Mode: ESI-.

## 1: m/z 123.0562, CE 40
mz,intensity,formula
55.0570,7,
58.0296,11,C2H4NO- (C4H3N lost)
78.9591,30,
81.0458,56,C4H5N2- (C2H2O lost)
82.0298,21,C4H4NO- (C2H3N lost)
95.0142,8,
123.0565,100,precursor
Interpretation: C6H7N2O-; most likely C6H8N2O as [M-H]-. No structure assigned. Eluted at 2.6 min.
Chance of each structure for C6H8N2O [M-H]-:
  N-[(E)-1-cyanoprop-1-en-2-yl]acetamide, CC(=O)NC(C)=CC#N: 18%
  other: 82%

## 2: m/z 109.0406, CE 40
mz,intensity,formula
50.0032,5,C3N- (C2H5NO lost)
58.0296,11,
64.0190,3,
65.0143,4,
67.0301,100,C3H3N2- (C2H2O lost)
68.0142,9,C3H2NO- (C2H3N lost)
76.9700,25,
82.0298,25,C4H4NO- (HCN lost)
90.9855,3,
94.9804,6,
99.9257,7,
100.9254,3,
101.9236,5,
109.0404,65,precursor
Interpretation: C5H5N2O-; most likely C5H6N2O as [M-H]-. No structure assigned. Eluted at 2.6 min.
Chance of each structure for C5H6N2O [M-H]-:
  N-[(Z)-2-cyanoethenyl]acetamide, CC(=O)NC=CC#N: 33%
  N-(1-cyanoethenyl)acetamide, C=C(C#N)NC(C)=O: 12%
  1-Acetylimidazole, CC(=O)n1ccnc1: 4%
  other: 51%

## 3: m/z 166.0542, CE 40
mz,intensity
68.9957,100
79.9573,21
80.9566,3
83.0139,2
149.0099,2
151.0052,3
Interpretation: Unknown. Eluted at 2.7 min.

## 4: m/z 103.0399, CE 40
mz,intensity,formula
57.0343,100,C3H5O- (CH2O2 lost)
59.0137,30,C2H3O2- (C2H4O lost)
71.0501,24,
85.0295,15,C4H5O2- (H2O lost)
103.0400,86,precursor
Interpretation: Composition C4H7O3-; not identified further. Eluted at 2.6 min.

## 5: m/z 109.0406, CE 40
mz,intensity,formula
50.0032,7,C3N- (C2H5NO lost)
58.0296,12,
65.0143,6,C3HN2- (C2H4O lost)
67.0301,100,C3H3N2- (C2H2O lost)
68.0139,8,C3H2NO- (C2H3N lost)
76.9697,16,
82.0296,24,C4H4NO- (HCN lost)
90.9851,5,
93.0769,6,
99.9256,10,
100.9256,7,
101.9241,8,
105.1238,5,
109.0403,71,precursor
Interpretation: C5H5N2O-; most likely C5H6N2O as [M-H]-. No structure assigned. Eluted at 2.8 min.
Chance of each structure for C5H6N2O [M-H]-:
  N-[(Z)-2-cyanoethenyl]acetamide, CC(=O)NC=CC#N: 33%
  N-(1-cyanoethenyl)acetamide, C=C(C#N)NC(C)=O: 12%
  1-Acetylimidazole, CC(=O)n1ccnc1: 4%
  other: 51%

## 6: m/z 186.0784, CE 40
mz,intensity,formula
65.0143,18,C3HN2-
74.8915,10,
106.0412,11,C5H4N3- (C4H4N2 lost)
120.0564,27,C6H6N3- (C3H2N2 lost)
121.0519,100,C5H5N4- (C4H3N lost)
132.0565,42,C7H6N3- (C2H2N2 lost)
144.0565,41,C8H6N3- (CH2N2 lost)
159.0673,44,C8H7N4- (HCN lost)
165.8116,12,
180.8505,11,
186.0785,50,precursor
Interpretation: C9H8N5-; most likely C9H9N5 as [M-H]-. No structure assigned. Eluted at 2.6 min.

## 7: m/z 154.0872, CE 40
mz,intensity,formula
52.0189,4,C3H2N-
66.0346,4,C4H4N- (C4H8O2 lost)
68.0504,3,C4H6N- (C4H6O2 lost)
82.0298,2,C4H4NO- (C4H8O lost)
127.0766,4,C7H11O2- (HCN lost)
154.0874,100,precursor
Interpretation: C8H12NO2-; most likely C8H13NO2 as [M-H]-. No structure assigned. Eluted at 2.6 min.

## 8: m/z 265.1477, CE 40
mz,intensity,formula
96.9600,100,HO4S-
265.1475,93,precursor
Interpretation: C12H25O4S-; most likely C12H26O4S as [M-H]-. No structure assigned. Class: Organic sulfuric acids and derivatives. Eluted at 2.6 min.
Chance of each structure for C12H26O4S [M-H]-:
  Dodecyl sulfate, CCCCCCCCCCCCOS(=O)(=O)O: 30%
  dodecan-6-yl hydrogen sulfate, CCCCCCC(CCCCC)OS(=O)(=O)O: 6%
  10-methylundecyl hydrogen sulfate, CC(C)CCCCCCCCCOS(=O)(=O)O: 4%
  5-methylundecyl hydrogen sulfate, CCCCCCC(C)CCCCOS(=O)(=O)O: 4%
  7-methylundecyl hydrogen sulfate, CCCCC(C)CCCCCCOS(=O)(=O)O: 4%
  other: 52%

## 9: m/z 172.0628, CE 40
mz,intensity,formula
65.0142,16,C3HN2-
66.0096,11,
89.0142,8,
106.0410,24,C5H4N3- (C3H2N2 lost)
118.0408,8,C6H4N3- (C2H2N2 lost)
120.0560,10,
128.0796,7,
130.0408,63,C7H4N3- (CH2N2 lost)
130.0871,6,
131.0360,13,
145.0402,6,
145.0515,27,C7H5N4- (HCN lost)
154.9466,6,
172.0621,100,precursor
Interpretation: Composition C8H6N5-; not identified further. Eluted at 2.7 min.

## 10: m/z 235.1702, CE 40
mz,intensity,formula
121.8416,2,
134.8944,3,
177.0919,13,C11H13O2- (C4H10 lost)
178.0995,4,
183.9275,2,
199.8516,2,
205.1231,9,C13H17O2- (C2H6 lost)
212.0155,2,
218.0940,3,
220.0980,3,
220.1469,100,C14H20O2-•
235.1714,12,precursor
Interpretation: C15H23O2-; most likely C15H24O2 as [M-H]-. No structure assigned. Class: Phenols. Eluted at 2.7 min.
Chance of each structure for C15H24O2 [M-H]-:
  2,6-di-tert-butyl-4-methoxyphenol, COc1cc(C(C)(C)C)c(O)c(C(C)(C)C)c1: 30%
  2,5-Di-tert-butyl-4-methoxyphenol, COc1cc(C(C)(C)C)c(O)cc1C(C)(C)C: 16%
  other: 54%

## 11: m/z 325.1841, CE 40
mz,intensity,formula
183.0120,39,C8H7O3S-
184.0202,5,C8H8O3S-•
197.0276,6,C9H9O3S-
212.1084,3,
325.1848,100,precursor
Interpretation: C18H29O3S-; most likely C18H30O3S as [M-H]-. No structure assigned. Class: Benzene and substituted derivatives. Eluted at 2.6 min.
Chance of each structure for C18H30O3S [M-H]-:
  4-dodecan-3-ylbenzenesulfonic acid, CCCCCCCCCC(CC)c1ccc(S(=O)(=O)O)cc1: 9%
  4-dodecan-6-ylbenzenesulfonic acid, CCCCCCC(CCCCC)c1ccc(S(=O)(=O)O)cc1: 9%
  4-dodecan-2-ylbenzenesulfonic acid, CCCCCCCCCCC(C)c1ccc(S(=O)(=O)O)cc1: 6%
  Dodecylbenzenesulfonic acid, CCCCCCCCCCCCc1ccc(S(=O)(=O)O)cc1: 5%
  other: 71%

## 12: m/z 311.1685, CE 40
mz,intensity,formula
170.0044,2,
175.8363,2,
183.0121,53,C8H7O3S-
184.0197,6,C8H8O3S-•
197.0265,3,
234.0916,2,
311.1689,100,precursor
Interpretation: C17H27O3S-; most likely C17H28O3S as [M-H]-. No structure assigned. Class: Benzene and substituted derivatives. Eluted at 2.6 min.
Chance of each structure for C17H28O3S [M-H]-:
  4-undecan-3-ylbenzenesulfonic acid, CCCCCCCCC(CC)c1ccc(S(=O)(=O)O)cc1: 13%
  4-undecan-6-ylbenzenesulfonic acid, CCCCCC(CCCCC)c1ccc(S(=O)(=O)O)cc1: 11%
  C11-LAS, CCCCCCC(CCCC)c1ccc(S(=O)(=O)O)cc1: 7%
  4-undecan-2-ylbenzenesulfonic acid, CCCCCCCCCC(C)c1ccc(S(=O)(=O)O)cc1: 7%
  other: 62%

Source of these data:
Instrument: Thermo Q Exactive HF-X Orbitrap
Preparation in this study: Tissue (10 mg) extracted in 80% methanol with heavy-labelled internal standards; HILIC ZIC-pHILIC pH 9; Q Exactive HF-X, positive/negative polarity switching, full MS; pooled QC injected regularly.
Run details: method: data-dependent MS/MS, negative mode; run type: pooled QC; material: Brain; chromatography: HILIC; SeQuant ZIC- pHILIC (150 x 2.1mm,5um)
Dataset: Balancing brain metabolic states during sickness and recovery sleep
